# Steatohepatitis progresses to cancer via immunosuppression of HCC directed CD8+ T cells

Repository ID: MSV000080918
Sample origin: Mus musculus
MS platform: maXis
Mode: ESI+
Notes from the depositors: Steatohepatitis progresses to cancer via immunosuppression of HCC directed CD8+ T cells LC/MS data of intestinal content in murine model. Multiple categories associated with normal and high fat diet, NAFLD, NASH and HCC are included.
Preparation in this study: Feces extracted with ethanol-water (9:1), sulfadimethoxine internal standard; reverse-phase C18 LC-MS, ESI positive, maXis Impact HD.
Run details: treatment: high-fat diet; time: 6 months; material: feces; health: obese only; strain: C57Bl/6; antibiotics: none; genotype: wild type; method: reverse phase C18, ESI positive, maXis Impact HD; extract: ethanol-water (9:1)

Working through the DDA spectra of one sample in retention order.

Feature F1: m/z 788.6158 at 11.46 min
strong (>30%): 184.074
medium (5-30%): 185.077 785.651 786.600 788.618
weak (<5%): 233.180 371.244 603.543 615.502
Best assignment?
Lipid: PC 36:1 (C44H86NO8P, [M+H]+).
Fragment ions: 788.618: C44H87NO8P+ precursor; 184.074: C5H15NO4P+

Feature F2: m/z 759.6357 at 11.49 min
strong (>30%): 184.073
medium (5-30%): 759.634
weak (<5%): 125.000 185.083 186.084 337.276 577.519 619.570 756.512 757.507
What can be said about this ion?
Fragments are those of a sphingomyelin. Mass fits SM 38:1;O2, C43H87N2O6P, as [M+H]+.
Fragment ions: 759.634: C43H88N2O6P+ precursor; 184.073: C5H15NO4P+

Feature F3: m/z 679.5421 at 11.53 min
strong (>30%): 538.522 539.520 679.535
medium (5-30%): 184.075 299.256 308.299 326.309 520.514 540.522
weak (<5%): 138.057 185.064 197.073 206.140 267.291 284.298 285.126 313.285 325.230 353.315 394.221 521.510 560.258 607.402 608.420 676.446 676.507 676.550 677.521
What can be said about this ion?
Composition C36H76N2O7P+; not identified further. Class: Organic phosphoric acids and derivatives. Estimated probability 0.98.
Fragment ions: 679.535: C36H76N2O7P+ precursor; 538.522: C34H68NO3+

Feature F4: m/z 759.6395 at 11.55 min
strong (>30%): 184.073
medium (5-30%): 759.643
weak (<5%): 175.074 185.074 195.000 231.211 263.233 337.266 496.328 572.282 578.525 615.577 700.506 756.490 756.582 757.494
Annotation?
sphingomyelin; SM 38:1;O2; C43H87N2O6P; [M+H]+.
Fragment ions: 759.643: C43H88N2O6P+ precursor; 184.073: C5H15NO4P+

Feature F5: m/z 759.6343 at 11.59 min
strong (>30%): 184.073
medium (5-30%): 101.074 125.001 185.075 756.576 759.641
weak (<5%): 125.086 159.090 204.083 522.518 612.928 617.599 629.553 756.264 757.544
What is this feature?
SM 38:1;O2, C43H87N2O6P, [M+H]+; sphingomyelin by its class-specific fragments.
Fragment ions: 759.641: C43H88N2O6P+ precursor; 184.073: C5H15NO4P+; 125.001: C2H6O4P+

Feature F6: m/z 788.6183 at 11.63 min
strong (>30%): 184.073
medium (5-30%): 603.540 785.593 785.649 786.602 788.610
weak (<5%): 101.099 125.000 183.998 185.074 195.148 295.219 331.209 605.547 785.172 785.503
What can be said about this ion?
Level 3: PC 36:1 | C44H86NO8P | [M+H]+.
Fragment ions: 788.610: C44H87NO8P+ precursor; 184.073: C5H15NO4P+

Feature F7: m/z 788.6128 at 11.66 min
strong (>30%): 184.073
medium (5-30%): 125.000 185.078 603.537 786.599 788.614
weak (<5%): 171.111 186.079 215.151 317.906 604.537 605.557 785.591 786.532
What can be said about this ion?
Fragments are those of a phosphatidylcholine. Mass fits PC 36:1, C44H86NO8P, as [M+H]+.
Fragment ions: 788.614: C44H87NO8P+ precursor; 603.537: C39H71O4+; 184.073: C9H12O4+•; 125.000: C2H6O4P+

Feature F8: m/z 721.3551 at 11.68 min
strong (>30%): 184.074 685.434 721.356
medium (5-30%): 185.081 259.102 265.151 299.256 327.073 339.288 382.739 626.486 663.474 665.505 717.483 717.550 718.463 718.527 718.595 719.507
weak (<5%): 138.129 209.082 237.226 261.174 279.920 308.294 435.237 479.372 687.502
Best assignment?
No annotation.

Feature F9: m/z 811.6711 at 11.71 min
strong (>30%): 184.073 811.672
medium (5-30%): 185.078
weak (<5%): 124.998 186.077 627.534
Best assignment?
sphingomyelin; SM 42:3;O2; C47H91N2O6P; [M+H]+.
Fragment ions: 811.672: C47H92N2O6P+ precursor; 184.073: C5H15NO4P+

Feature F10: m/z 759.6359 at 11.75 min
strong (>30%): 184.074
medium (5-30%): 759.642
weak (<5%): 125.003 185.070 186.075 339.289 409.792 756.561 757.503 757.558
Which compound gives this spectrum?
Lipid: SM 38:1;O2 (C43H87N2O6P, [M+H]+).
Fragment ions: 759.642: C43H88N2O6P+ precursor; 339.289: C21H39O3+; 184.074: C5H15NO4P+

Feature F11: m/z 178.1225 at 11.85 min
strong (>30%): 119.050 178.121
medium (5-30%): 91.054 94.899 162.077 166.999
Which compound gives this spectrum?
Composition C11H16NO+; not identified further. Estimated probability 1.00.
Fragment ions: 178.121: C11H16NO+ precursor; 119.050: C8H7O+ (C3H9N lost); 91.054: C7H7+ (C4H9NO lost)

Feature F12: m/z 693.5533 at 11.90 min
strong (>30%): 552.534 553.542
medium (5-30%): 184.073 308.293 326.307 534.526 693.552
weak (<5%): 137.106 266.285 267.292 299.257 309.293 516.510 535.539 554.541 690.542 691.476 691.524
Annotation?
Composition C37H78N2O7P+; not identified further. Class: Organic phosphoric acids and derivatives. Estimated probability 0.92.
Fragment ions: 693.552: C37H78N2O7P+ precursor; 552.534: C35H70NO3+; 534.526: C35H68NO2+; 326.307: C20H40NO2+; 184.073: C5H15NO4P+
